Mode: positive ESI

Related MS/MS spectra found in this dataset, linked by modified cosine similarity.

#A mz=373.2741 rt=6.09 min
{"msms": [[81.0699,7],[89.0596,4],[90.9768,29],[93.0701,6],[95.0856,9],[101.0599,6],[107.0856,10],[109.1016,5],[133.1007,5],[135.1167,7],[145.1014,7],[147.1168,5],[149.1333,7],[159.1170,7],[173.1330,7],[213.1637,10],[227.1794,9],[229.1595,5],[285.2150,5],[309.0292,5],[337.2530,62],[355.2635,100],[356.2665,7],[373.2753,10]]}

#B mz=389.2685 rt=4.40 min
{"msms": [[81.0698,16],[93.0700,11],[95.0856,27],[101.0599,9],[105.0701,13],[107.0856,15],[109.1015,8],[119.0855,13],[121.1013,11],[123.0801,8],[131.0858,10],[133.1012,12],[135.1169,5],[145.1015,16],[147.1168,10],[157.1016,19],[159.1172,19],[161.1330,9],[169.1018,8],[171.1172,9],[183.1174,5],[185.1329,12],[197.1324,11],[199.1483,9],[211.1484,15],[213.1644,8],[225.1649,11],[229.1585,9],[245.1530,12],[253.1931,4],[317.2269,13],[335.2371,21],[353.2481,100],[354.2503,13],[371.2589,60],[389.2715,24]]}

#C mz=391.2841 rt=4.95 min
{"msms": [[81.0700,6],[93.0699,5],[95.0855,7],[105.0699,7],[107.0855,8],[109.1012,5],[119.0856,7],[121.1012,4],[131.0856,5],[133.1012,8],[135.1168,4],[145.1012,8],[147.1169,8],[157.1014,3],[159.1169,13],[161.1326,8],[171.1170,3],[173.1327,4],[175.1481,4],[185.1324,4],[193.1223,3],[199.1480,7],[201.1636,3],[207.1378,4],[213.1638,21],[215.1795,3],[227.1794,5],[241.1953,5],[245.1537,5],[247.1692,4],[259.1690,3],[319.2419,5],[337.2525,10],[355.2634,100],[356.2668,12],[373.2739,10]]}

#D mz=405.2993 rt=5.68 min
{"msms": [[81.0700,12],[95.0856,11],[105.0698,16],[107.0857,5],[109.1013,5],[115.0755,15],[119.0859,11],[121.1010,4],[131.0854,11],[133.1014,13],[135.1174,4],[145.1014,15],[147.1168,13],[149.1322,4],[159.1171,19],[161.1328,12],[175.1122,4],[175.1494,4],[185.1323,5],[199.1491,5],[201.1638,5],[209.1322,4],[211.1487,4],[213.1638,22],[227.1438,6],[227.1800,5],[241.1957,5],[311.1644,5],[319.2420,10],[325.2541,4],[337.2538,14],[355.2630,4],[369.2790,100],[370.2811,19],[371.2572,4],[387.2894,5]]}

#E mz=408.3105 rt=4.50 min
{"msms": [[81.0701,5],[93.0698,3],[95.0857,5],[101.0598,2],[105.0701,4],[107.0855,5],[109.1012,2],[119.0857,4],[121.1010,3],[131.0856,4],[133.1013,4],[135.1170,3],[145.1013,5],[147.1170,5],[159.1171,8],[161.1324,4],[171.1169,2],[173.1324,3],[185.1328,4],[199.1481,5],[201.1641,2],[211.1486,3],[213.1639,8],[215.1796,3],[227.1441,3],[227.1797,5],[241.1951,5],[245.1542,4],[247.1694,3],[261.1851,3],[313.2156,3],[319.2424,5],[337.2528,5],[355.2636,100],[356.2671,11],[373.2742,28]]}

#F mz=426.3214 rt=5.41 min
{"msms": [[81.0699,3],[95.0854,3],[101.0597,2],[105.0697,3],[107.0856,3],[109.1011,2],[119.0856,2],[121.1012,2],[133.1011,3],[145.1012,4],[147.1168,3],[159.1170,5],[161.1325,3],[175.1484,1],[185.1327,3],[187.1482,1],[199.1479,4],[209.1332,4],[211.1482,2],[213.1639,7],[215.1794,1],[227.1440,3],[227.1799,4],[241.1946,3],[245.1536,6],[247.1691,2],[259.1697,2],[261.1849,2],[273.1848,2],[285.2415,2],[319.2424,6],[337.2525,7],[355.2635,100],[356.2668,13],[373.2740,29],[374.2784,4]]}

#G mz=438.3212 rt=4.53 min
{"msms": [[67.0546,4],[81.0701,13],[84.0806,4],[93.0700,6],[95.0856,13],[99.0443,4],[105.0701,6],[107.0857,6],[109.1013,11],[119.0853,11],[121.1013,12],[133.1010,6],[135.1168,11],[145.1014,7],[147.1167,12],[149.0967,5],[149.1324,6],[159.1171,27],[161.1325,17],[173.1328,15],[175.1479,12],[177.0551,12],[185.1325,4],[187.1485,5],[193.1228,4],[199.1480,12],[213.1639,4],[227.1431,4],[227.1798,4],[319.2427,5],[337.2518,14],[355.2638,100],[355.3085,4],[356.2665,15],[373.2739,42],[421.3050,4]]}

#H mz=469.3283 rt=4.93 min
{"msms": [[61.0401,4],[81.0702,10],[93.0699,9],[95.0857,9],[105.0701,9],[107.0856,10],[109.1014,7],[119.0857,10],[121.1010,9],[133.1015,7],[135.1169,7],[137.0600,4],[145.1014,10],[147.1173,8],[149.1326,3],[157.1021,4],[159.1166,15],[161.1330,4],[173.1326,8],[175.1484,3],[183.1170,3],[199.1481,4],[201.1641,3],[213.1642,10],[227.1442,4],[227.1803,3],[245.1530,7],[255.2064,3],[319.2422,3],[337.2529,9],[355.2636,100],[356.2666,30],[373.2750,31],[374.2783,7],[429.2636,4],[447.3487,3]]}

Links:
C to E: +17.0265, +H3N
C to F: +35.0373, +H5NO
C to D: +14.0152, +CH2
B to C: +2.0156, +H2
C to H: +78.0442, +CH6N2O2
C to G: +47.0371, +CH5NO
A to C: +18.0100, +H2O

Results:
C: [M+H-H2O]+ of cholic acid (C24H40O5); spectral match. CC(CCC(=O)O)C1CCC2C3C(O)CC4CC(O)CCC4(C)C3CC(O)C12C Could also be Cygnocholic acid (CC(CCC(=O)O)C1CC(O)C2C3C(O)CC4CC(O)CCC4(C)C3CCC12C). (Lipids and lipid-like molecules > Steroids and steroid derivatives)
E: The ion is C24H42NO4+. Likely class: Steroids and steroid derivatives.
F: cholic acid, C24H40O5, [M+NH4]+, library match (level 2). SMILES CC(CCC(=O)O)C1CCC2C3C(O)CC4CC(O)CCC4(C)C3CC(O)C12C. Class: Steroids and steroid derivatives.
D: The ion is C25H41O4+. Likely class: Steroids and steroid derivatives.
B: The ion is C24H37O4+. Likely class: Steroids and steroid derivatives.
H: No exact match. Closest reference: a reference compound, CC(CCC(=O)O)C1CCC2C3C(O)CC4CC(NN)CCC4(C)C3CC(O)C12C ([M+H]+ 423.3217), shifted by +46.0055 (+CH2O2). Formula C25H44N2O6, [M+H]+. The formula is firmer than the structure.
G: Tentative composition C25H44NO5+.
A: The ion is C24H37O3+. Likely class: Steroids and steroid derivatives. May be an in-source fragment.
